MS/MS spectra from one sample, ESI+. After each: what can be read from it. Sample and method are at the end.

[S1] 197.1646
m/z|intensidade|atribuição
69.0699|6|C5H9+
70.0655|4|C4H8N+
84.0807|17|C5H10N+
86.0963|80|C5H12N+
93.0694|4|C7H9+
113.0596|5|
137.0594|5|
137.0957|5|C9H13O+ (C2H8N2 lost)
197.1647|100|C11H21N2O+ precursor
Interpretation: The ion is C11H21N2O+. Estimated probability 0.96. Observed at 2.4 min.

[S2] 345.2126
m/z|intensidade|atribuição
51.0670|2|
70.0653|18|C4H8N+
72.0808|5|C4H10N+
84.0807|16|C5H10N+
86.0965|7|C5H12N+
112.0869|6|C5H10N3+
115.0862|5|C5H11N2O+
116.0701|7|C5H10NO2+
125.0956|3|C8H13O+
129.1021|5|C6H13N2O+
136.0395|4|C7H6NO2+
143.1189|3|
156.0759|3|C6H10N3O2+
157.8299|3|
158.0922|15|C6H12N3O2+
175.1185|16|C6H15N4O2+
264.1703|19|C14H22N3O2+ (CH7NO3 lost)
267.1729|3|
286.1659|5|C14H24NO5+ (CH5N3 lost)
292.1647|12|C15H22N3O3+ (2 H2O + NH3 lost)
345.2141|100|C15H29N4O5+ precursor
Interpretation: Likely formula C15H28N4O5 ([M+H]+, ion C15H29N4O5+). Class: Carboxylic acids and derivatives. Estimated probability 0.96. Observed at 2.4 min.
Candidates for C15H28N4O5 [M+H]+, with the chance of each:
N=C(N)NCCCC(NC(=O)CCCCCCCC(=O)O)C(=O)O (in silico): 0.18
other: 0.82

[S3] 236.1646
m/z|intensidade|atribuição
55.0546|12|C4H7+
56.9654|2|
59.0493|2|C3H7O+
83.0490|3|C5H7O+
84.0809|4|
101.0597|23|C5H9O2+
102.0636|2|
109.0652|2|
126.9917|2|
134.0972|2|
136.1118|66|C9H14N+
137.1156|3|
163.1863|2|
236.1640|100|C14H22NO2+ precursor
Interpretation: Level 3: related to the [M+H]+ ion of 5-Aminovaleric acid betaine, C[N+](C)(C)CCCCC(=O)[O-], with +C6H4 (+76.0313 Da). That gives C14H21NO2 ([M+H]+). The formula is firmer than the structure. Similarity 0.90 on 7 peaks. Observed at 2.5 min.

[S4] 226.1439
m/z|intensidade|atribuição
55.0547|2|
67.0544|9|C5H7+
69.0701|9|C5H9+
76.0395|34|C2H6NO2+
79.0545|2|
81.0699|18|C6H9+
83.0492|2|
84.0808|2|
107.0491|2|
107.0855|10|C8H11+
109.0647|6|C7H9O+
109.1010|100|C8H13+
110.1044|7|
112.0753|5|C6H10NO+
123.1166|35|C9H15+
124.0753|3|
133.1010|6|C10H13+ (C2H7NO3 lost)
151.1112|12|C10H15O+ (C2H5NO2 lost)
158.0812|3|
170.0808|7|C8H12NO3+ (C4H8 lost)
180.1380|16|C11H18NO+ (CH2O2 lost)
208.1328|3|
226.1442|12|C12H20NO3+ precursor
Interpretation: The ion is C12H20NO3+. Class: Carboxylic acids and derivatives. Estimated probability 1.00. Observed at 2.5 min.

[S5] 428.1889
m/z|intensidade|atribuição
70.0653|3|
84.0808|3|
86.0963|3|
98.0212|2|
203.0525|13|C6H12NaO6+
248.1251|100|C12H19NNaO3+
249.1281|6|
250.1407|11|C12H21NNaO3+
428.1877|41|C18H31NNaO9+ precursor
Interpretation: Likely formula C18H31NO9 ([M+Na]+, ion C18H31NNaO9+). Estimated probability 0.91. Observed at 2.5 min.

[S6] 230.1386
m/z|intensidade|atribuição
70.0653|20|C4H8N+
81.0698|17|C6H9+
84.0809|3|
84.9596|2|
86.0962|9|C5H12N+
99.0803|100|C6H11O+
109.1012|25|C8H13+
127.0323|3|
137.0958|3|
156.0655|4|
166.1224|4|C10H16NO+ (CH2O2 + H2O lost)
171.0332|2|
173.1170|3|
177.0167|2|
184.1694|14|
185.1334|3|
212.1293|8|
213.0426|29|
230.1379|12|C11H20NO4+ precursor
Interpretation: The ion is C11H20NO4+. Estimated probability 1.00. Observed at 2.7 min.

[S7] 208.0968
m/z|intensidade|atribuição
67.0544|10|C5H7+
69.0701|15|C5H9+
76.0394|32|C2H6NO2+
76.0884|6|
79.0545|10|C6H7+
81.0697|11|C6H9+
84.9598|12|
91.0540|13|C7H7+
93.0699|13|C7H9+
105.0696|100|C8H9+
106.0654|7|C7H8N+
107.0857|10|C8H11+
119.9197|7|
120.0440|9|C7H6NO+ (C4H8O2 lost)
121.0647|13|C8H9O+ (C3H5NO2 lost)
121.1011|13|C9H13+ (C2HNO3 lost)
123.0431|8|C7H7O2+ (C4H7NO lost)
131.0858|12|C10H11+ (CH3NO3 lost)
134.0961|8|C9H12N+ (C2H2O3 lost)
135.0806|9|C9H11O+ (C2H3NO2 lost)
138.0542|24|C7H8NO2+ (C4H6O lost)
145.1015|14|
147.0801|13|C10H11O+ (CH3NO2 lost)
147.1167|11|
148.0374|7|
149.0596|28|C9H9O2+ (C2H5NO lost)
149.0959|42|C10H13O+ (CHNO2 lost)
161.0960|8|
162.0550|26|C9H8NO2+ (C2H6O lost)
162.0910|14|C10H12NO+ (CH2O2 lost)
163.1114|14|
166.0495|35|C8H8NO3+ (C3H6 lost)
180.1014|35|C10H14NO2+ (CO lost)
190.0857|53|C11H12NO2+ (H2O lost)
191.1067|30|
208.0961|88|C11H14NO3+ precursor
Interpretation: The ion is C11H14NO3+. Estimated probability 0.98. Observed at 2.8 min.
Candidates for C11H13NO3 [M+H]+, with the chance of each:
Phenylpropionylglycine, O=C(O)CNC(=O)CCc1ccccc1: 0.10
Cc1ccc(CC(=O)NCC(=O)O)cc1: 0.07
other: 0.83

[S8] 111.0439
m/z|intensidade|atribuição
53.0026|1|
53.0389|2|
55.0184|5|C3H3O+ (C3H4O lost)
55.0547|37|C4H7+ (C2O2 lost)
57.0399|1|
65.0389|2|C5H5+ (CH2O2 lost)
67.0544|3|C5H7+ (CO2 lost)
68.0577|1|
69.0337|1|
69.9765|1|
70.9420|24|
71.0129|1|
77.9986|2|
83.0492|45|C5H7O+ (CO lost)
85.0282|1|
87.0040|21|
88.0037|1|
88.9524|12|
93.0445|1|
93.0698|5|
111.0439|100|C6H7O2+ precursor
Interpretation: The ion is C6H7O2+. Estimated probability 1.00. Observed at 3.2 min.

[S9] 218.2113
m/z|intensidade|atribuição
57.0703|2|C4H9+
70.0654|7|C4H8N+
74.0605|1|C3H8NO+
81.0697|1|C6H9+
88.0757|10|C4H10NO+
91.0543|1|
95.0855|1|C7H11+
97.1008|1|C7H13+
100.0245|1|
102.0910|2|C5H12NO+
103.0096|1|
106.0864|8|C4H12NO2+
117.0706|1|
123.0798|2|
131.0853|1|
135.0801|1|
145.1012|2|
149.0030|1|
151.0754|1|
159.0809|1|
159.1162|2|
165.8111|1|
173.1322|4|
191.1428|2|
200.2002|7|C12H26NO+ (H2O lost)
201.0902|1|
201.1262|2|
218.2113|100|C12H28NO2+ precursor
Interpretation: The ion is C12H28NO2+. Estimated probability 1.00. Observed at 3.4 min.
Candidates, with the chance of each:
Dodecanoic acid, CCCCCCCCCCCC(=O)O as [M+NH4]+: 0.30
2-[2-hydroxyethyl(octyl)amino]ethanol, CCCCCCCCN(CCO)CCO as [M+H]+: 0.30
other: 0.40

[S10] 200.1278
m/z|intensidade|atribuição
55.0547|43|C4H7+
67.0545|6|C5H7+
69.0337|6|
69.0701|9|C5H9+
74.0966|21|
75.1003|2|
76.0395|100|C2H6NO2+
79.0544|3|C6H7+
81.0700|4|C6H9+
83.0855|37|C6H11+
86.0968|3|
97.1011|98|C7H13+
100.0752|4|
107.0851|11|C8H11+ (C2H7NO3 lost)
123.0816|2|
125.0959|58|C8H13O+ (C2H5NO2 lost)
145.1006|3|
154.1223|16|C9H16NO+ (CH2O2 lost)
157.1011|4|
200.1278|37|C10H18NO3+ precursor
Interpretation: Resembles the [M+H]+ spectrum of *N=CC(=O)O with * = one 8:1 acyl chain (m/z 198.1125); the precursor differs by +H2. So [M+H]+ of C10H17NO3. The formula is firmer than the structure. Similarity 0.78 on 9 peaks. Observed at 3.5 min.

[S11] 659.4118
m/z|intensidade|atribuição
70.0653|24|C4H8N+
72.0811|18|C4H10N+
86.0963|43|C5H12N+
120.0806|19|C8H10N+
185.1647|5|C10H21N2O+
187.1072|53|C8H15N2O3+
206.1657|3|
233.1647|60|C14H21N2O+
234.1675|4|
247.1429|3|
261.1590|100|C15H21N2O2+
262.1631|4|
300.1903|4|
315.2070|3|
360.2276|55|C20H30N3O3+
361.2330|3|
445.3173|5|
Interpretation: Likely formula C34H54N6O7 ([M+H]+, ion C34H55N6O7+). Class: Polypeptides. Estimated probability 0.98. Observed at 3.6 min.

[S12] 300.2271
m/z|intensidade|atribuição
87.0441|12|C4H7O2+
95.0861|5|C7H11+
128.1429|22|C8H18N+
224.9374|5|
268.2010|11|C14H26N3O2+ (CH4O lost)
282.2162|7|C15H28N3O2+ (H2O lost)
300.2277|100|C15H30N3O3+ precursor
Interpretation: Ion C15H30N3O3+; neutral C15H29N3O3, RDBE 3; structure open. Observed at 4.1 min.

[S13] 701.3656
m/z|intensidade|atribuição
120.0807|100|C8H10N+
128.9637|5|
191.1180|8|C11H15N2O+
219.1142|7|
267.1489|44|C17H19N2O+
295.1444|30|C18H19N2O2+
366.1830|10|
382.8902|7|
425.4654|7|
607.4871|8|
Interpretation: Likely formula C38H48N6O7 ([M+H]+, ion C38H49N6O7+). Class: Polypeptides. Estimated probability 0.97. Observed at 4.1 min.

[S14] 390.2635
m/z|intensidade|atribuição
55.0546|2|C4H7+
95.0854|2|C7H11+
101.0595|2|C5H9O2+
119.0852|2|C9H11+
145.1004|2|C11H13+
159.1174|1|C12H15+
171.1172|1|C13H15+
272.2004|19|C18H26NO+
290.2104|12|C18H28NO2+
353.2467|2|
354.2495|2|
371.2591|1|
372.2567|2|
390.2637|100|C23H36NO4+ precursor
Interpretation: Best ion formula, uncertain: C23H36NO4+. Estimated probability 0.59. Observed at 4.2 min.

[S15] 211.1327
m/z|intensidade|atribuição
55.0546|26|C4H7+
67.0546|13|C5H7+
69.0703|9|C5H9+
79.0542|9|C6H7+
81.0336|100|C5H5O+
81.0700|36|C6H9+
83.0492|39|C5H7O+
83.0855|54|C6H11+
91.0540|24|C7H7+
93.0699|28|C7H9+
95.0490|58|C6H7O+
95.0853|8|C7H11+
97.1011|9|C7H13+
101.8919|6|
105.0700|25|C8H9+
107.0853|15|C8H11+
109.0649|10|C7H9O+
111.0810|7|C7H11O+
119.0857|25|C9H11+ (C3H8O3 lost)
121.1003|7|C9H13+ (C3H6O3 lost)
123.0800|6|C8H11O+ (C4H8O2 lost)
129.0695|25|C10H9+ (C2H10O3 lost)
131.0854|13|C10H11+ (C2H8O3 lost)
133.1015|15|C10H13+ (C2H6O3 lost)
146.9613|7|
147.1167|15|C11H15+ (CH2O2 + H2O lost)
149.0960|9|C10H13O+ (C2H6O2 lost)
157.1009|26|C12H13+ (3 H2O lost)
175.1116|24|
193.1223|41|
211.1307|10|C12H19O3+ precursor
Interpretation: Level 3: related to the [M+H-H2O]+ ion of Dodecanedioic acid, O=C(O)CCCCCCCCCCC(=O)O, with -H2 (-2.0157 Da). That gives C12H19O3+. The scaffold is a hypothesis. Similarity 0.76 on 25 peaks. Observed at 4.7 min.

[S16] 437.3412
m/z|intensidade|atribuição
67.0544|16|C5H7+
93.0695|19|C7H9+
95.0853|39|C7H11+
107.0854|34|C8H11+
109.1011|62|C8H13+
133.1015|29|C10H13+
135.1163|20|C10H15+
147.1171|28|C11H15+
149.1320|39|C11H17+
159.1165|22|C12H15+
161.1315|33|C12H17+
171.1180|16|
173.1340|20|
187.1471|27|C14H19+
240.1529|18|
320.8224|16|
338.6954|16|
344.1714|17|
378.7339|19|
437.3407|100|C30H45O2+ precursor
Interpretation: The ion is C30H45O2+. Estimated probability 0.98. Observed at 6.1 min.

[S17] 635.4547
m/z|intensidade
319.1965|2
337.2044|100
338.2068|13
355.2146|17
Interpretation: Unassigned. Observed at 6.5 min.

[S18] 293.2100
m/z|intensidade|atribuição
55.0546|8|C4H7+
62.8869|4|
67.0545|22|C5H7+
71.0858|5|C5H11+
79.0548|4|C6H7+
81.0338|5|C5H5O+
81.0699|17|C6H9+
83.0856|6|C6H11+
93.0700|4|C7H9+
95.0490|18|C6H7O+
95.0853|19|C7H11+
119.0849|7|C9H11+
121.1012|7|C9H13+
131.0855|5|C10H11+
135.1167|4|C10H15+
137.0959|5|
151.1117|34|C10H15O+
159.1154|4|
163.1110|5|C11H15O+
165.1272|5|C11H17O+
275.2008|8|C18H27O2+ (H2O lost)
293.2104|100|C18H29O3+ precursor
Interpretation: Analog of FA 18:3;O; mass difference -2.0157, -H2. Ion C18H29O3+, neutral C18H28O3. The link is tentative. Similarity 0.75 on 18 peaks. Observed at 6.9 min.

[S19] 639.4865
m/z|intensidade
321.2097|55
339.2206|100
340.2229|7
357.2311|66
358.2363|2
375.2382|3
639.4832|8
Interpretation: Unknown. Observed at 7.0 min.

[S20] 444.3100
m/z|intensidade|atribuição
67.0546|6|C5H7+
69.0703|6|C5H9+
70.9076|6|
81.0701|21|C6H9+
82.9623|5|
95.0851|19|C7H11+
96.0883|9|
105.0690|5|
109.1012|7|C8H13+
110.1045|6|
121.1010|7|C9H13+
123.0442|10|C7H7O2+
123.1166|9|C9H15+
133.1009|10|
136.0756|100|C8H10NO+
147.0443|7|C9H7O2+
147.1168|6|C11H15+
165.0548|56|C9H9O3+
165.0909|34|C10H13O2+
175.1475|6|
182.0813|94|C9H12NO3+
205.1232|7|
350.3643|6|
444.3132|26|C27H42NO4+ precursor
Interpretation: FA 18:2 amide of tyrosine, C27H41NO4, [M+H]+ (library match). Double-bond position and branching are not determined. Compound class: N-acyl amide. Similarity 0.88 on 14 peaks. Observed at 7.1 min.

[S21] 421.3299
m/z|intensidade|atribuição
57.0794|6|
69.8845|5|
96.9574|7|
100.0845|6|
123.0437|100|C7H7O2+
389.3051|47|C25H41O3+ (CH4O lost)
Interpretation: The ion is C26H45O4+. Estimated probability 0.94. Observed at 8.3 min.

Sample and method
Species: Mus musculus
Instrument: Q Exactive
Latitude and longitude as deposited: 42.06 N, 87.67 W
Strain: C57BL/6N
Time: necropsy
Material: stool
Treatment: MV
Extract: methanol-water (1:1)
Method: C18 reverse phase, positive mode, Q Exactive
Sleep: ad libitum
Study: ONR Primary - Stool
